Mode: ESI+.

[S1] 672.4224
71.0854:3 86.0958:11[C5H12N+] 146.9819:4[C2H5NaO4P+] 184.0718:26 225.1115:3 301.8576:2 306.1775:3[C12H30NNaO4P+] 451.2817:2 489.3505:33 490.3594:4 531.3563:2 546.3467:2 613.2406:2 613.2795:2 613.3464:73[C30H55NaO9P+ (C3H9N lost)] 614.3492:10 626.3485:2 672.4191:100[C33H64NNaO9P+ precursor]
-> Lipid PC 25:1;O (C33H64NO9P, [M+Na]+); chains and positions are not fixed. Confidence 0.94.

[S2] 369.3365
43.0547:20 55.0537:10[C4H7+] 57.0705:62[C4H9+] 67.0543:19[C5H7+] 69.0700:100[C5H9+] 71.0858:83[C5H11+] 79.0529:13[C6H7+] 81.0700:76[C6H9+] 83.0855:75[C6H11+] 85.1014:21[C6H13+] 93.0698:27[C7H9+] 95.0853:72[C7H11+] 97.1012:62[C7H13+] 98.1036:9 105.0693:10 107.0857:9[C8H11+] 109.1010:44[C8H13+] 110.1039:9 111.0781:12 111.1146:16 121.1013:14[C9H13+] 123.1183:11 133.1007:18 135.1160:21[C10H15+] 137.1339:28 139.1474:11 141.1256:12 147.1171:23 149.1313:9[C11H17+] 151.1109:14[C10H15O+] 155.1032:13 155.1420:62[C10H19O+] 161.1303:13 175.1478:24 245.2238:14 253.2503:23
-> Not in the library, but it fragments like FA 22:1 offset by +30.0106 = +CH2O. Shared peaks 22, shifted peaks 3. That gives C23H44O3 ([M+H]+). The formula is firmer than the structure. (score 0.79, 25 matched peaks).

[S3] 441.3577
57.0698:29[C4H9+] 69.0701:21[C5H9+] 71.0860:13[C5H11+] 81.0702:23[C6H9+] 83.0854:46[C6H11+] 93.0686:11[C7H9+] 95.0863:33[C7H11+] 97.0645:12[C6H9O+] 97.1012:22[C7H13+] 107.0845:12[C8H11+] 109.1012:26[C8H13+] 111.1158:21[C8H15+] 119.0852:12[C9H11+] 125.1327:11[C9H17+] 133.1017:20[C10H13+] 137.1318:15[C10H17+] 151.1111:23[C10H15O+] 161.1322:20[C12H17+] 163.1474:19[C12H19+] 165.1275:16[C11H17O+] 181.1581:17[C12H21O+] 199.1695:11[C12H23O2+] 203.1779:16[C15H23+] 205.1587:14[C14H21O+] 235.2414:11[C17H31+] 245.2284:11 246.1565:11 277.2501:14[C19H33O+] 287.2342:14 305.2454:36 323.2567:95[C20H35O3+] 324.2596:22 377.3403:100[C25H45O2+ (CH2O2 + H2O lost)] 387.3220:63[C26H43O2+ (3 H2O lost)] 405.3357:26[C26H45O3+ (2 H2O lost)] 423.3491:12[C26H47O4+ (H2O lost)]
-> Likely formula C26H48O5 ([M+H]+, ion C26H49O5+). Confidence 0.90.

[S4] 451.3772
43.0544:13[C3H7+] 57.0699:15[C4H9+] 69.0702:12[C5H9+] 71.0853:11[C5H11+] 81.0691:12[C6H9+] 85.1021:11[C6H13+] 107.0872:12 109.1016:22[C8H13+] 111.1160:10[C8H15+] 119.0842:11[C9H11+] 125.0605:7[C7H9O2+] 131.0855:13[C10H11+] 137.0967:11[C9H13O+] 149.1306:11 151.1491:10 163.1461:9 165.1637:11[C12H21+] 167.1418:8[C11H19O+] 171.1176:7[C13H15+] 177.1241:10 201.1638:8[C15H21+] 223.1672:7[C14H23O2+] 247.1671:7[C16H23O2+] 279.2280:11 289.2524:8[C20H33O+] 303.2662:7[C21H35O+] 317.2447:8 331.2668:7 387.3563:8 391.3562:10[C26H47O2+ (C2H4O2 lost)] 397.3436:10[C28H45O+ (3 H2O lost)] 405.3338:11[C26H45O3+ (C2H6O lost)] 405.3698:49[C27H49O2+ (CH2O2 lost)] 415.3553:100[C28H47O2+ (2 H2O lost)] 416.3638:13[C28H48O2+•] 433.3656:31[C28H49O3+ (H2O lost)]
-> The ion is C28H51O4+. Confidence 0.97.

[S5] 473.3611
55.0543:7[C4H7+] 67.0552:5[C5H7+] 69.0713:5 81.0695:10[C6H9+] 93.0701:7[C7H9+] 95.0851:8[C7H11+] 107.0851:4[C8H11+] 109.0993:4 119.0867:4 121.0643:4[C8H9O+] 123.1152:4 133.0991:5 137.1328:7[C10H17+] 163.1457:4 165.1284:4 173.0972:4 181.1180:5 201.1620:4[C15H21+] 223.1664:6 235.1643:4 241.1541:4 251.2018:4[C16H27O2+] 253.1948:4[C19H25+] 261.1819:5 283.2054:4[C20H27O+] 319.2600:4[C21H35O2+] 339.2632:4 349.2478:3 353.2448:4 363.2472:3 413.3397:9[C28H45O2+ (C2H4O2 lost)] 419.3293:6[C30H43O+ (3 H2O lost)] 427.3509:5 437.3403:19[C30H45O2+ (2 H2O lost)] 455.3497:15[C30H47O3+ (H2O lost)] 473.3607:100[C30H49O4+ precursor]
-> Likely formula C30H48O4 ([M+H]+, ion C30H49O4+). Confidence 0.92.

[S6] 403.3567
43.0550:19[C3H7+] 55.0546:31[C4H7+] 57.0704:17[C4H9+] 67.0548:12[C5H7+] 69.0706:51[C5H9+] 71.0848:15[C5H11+] 79.0548:11[C6H7+] 81.0693:43[C6H9+] 83.0856:29[C6H11+] 93.0694:18[C7H9+] 95.0854:48[C7H11+] 97.1005:32[C7H13+] 105.0687:10[C8H9+] 107.0860:9[C8H11+] 109.1012:28[C8H13+] 119.0853:18[C9H11+] 121.1002:12[C9H13+] 123.1155:13[C9H15+] 135.1161:20[C10H15+] 137.0938:10 137.1317:10[C10H17+] 145.1006:10[C11H13+] 149.1309:15[C11H17+] 163.1475:16[C12H19+] 175.1472:10[C13H19+] 177.1618:12 185.1297:15 187.1468:11[C14H19+] 199.1456:12 231.2062:11 261.2562:12[C19H33+] 291.2291:11[C19H31O2+] 319.2595:16 333.2771:14[C22H37O2+ (C5H10 lost)] 385.3090:9 403.3548:100[C27H47O2+ precursor]
-> The ion is C27H47O2+. Confidence 1.00.

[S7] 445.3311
43.0545:2[C3H7+] 55.0559:3 57.0697:2[C4H9+] 69.0691:4[C5H9+] 71.0851:2[C5H11+] 81.0687:4[C6H9+] 83.0859:5[C6H11+] 95.0856:8[C7H11+] 97.1020:5[C7H13+] 109.1015:6[C8H13+] 111.0814:2[C7H11O+] 123.1182:3 125.1346:3 151.1076:2 161.0984:3 161.1332:2[C12H17+] 163.1091:3 163.1455:2 165.0909:17[C10H13O2+] 176.9901:5 177.1255:2 197.1270:2 205.1215:5[C13H17O2+] 253.1894:2 275.1974:2 299.2309:2 303.2274:4 313.2145:2[C21H29O2+] 339.2308:3 341.0145:3 367.8048:2 385.3063:3[C26H41O2+ (C2H4O2 lost)] 409.3080:7[C28H41O2+ (2 H2O lost)] 427.3184:6[C28H43O3+ (H2O lost)] 427.3528:6 445.3275:100[C28H45O4+ precursor]
-> The ion is C28H45O4+. Confidence 0.95.

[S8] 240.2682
41.0384:9[C3H5+] 43.0545:38[C3H7+] 44.0499:20[C2H6N+] 45.0333:4 55.0545:100[C4H7+] 57.0700:50[C4H9+] 67.0540:3 69.0695:42[C5H9+] 71.0859:14[C5H11+] 72.0426:4 83.0856:45[C6H11+] 85.1000:4 86.0962:3 97.1012:11[C7H13+] 111.1174:5[C8H15+] 123.1146:2 124.9967:2 136.9852:2 149.1338:2 198.0779:3 225.0692:3 240.2661:48[C16H34N+ precursor]
-> Likely formula C16H33N ([M+H]+, ion C16H34N+). Confidence 0.88.
Ranked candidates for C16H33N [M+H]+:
- 2-decyl-6-methylpiperidine, CCCCCCCCCCC1CCCC(C)N1 0.36
- hexadec-7-en-1-amine, CCCCCCCCC=CCCCCCCN 0.09
- not listed 0.55

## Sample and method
Species: Homo sapiens
Acquired on: 6545 Q-TOF LC/MS
Title: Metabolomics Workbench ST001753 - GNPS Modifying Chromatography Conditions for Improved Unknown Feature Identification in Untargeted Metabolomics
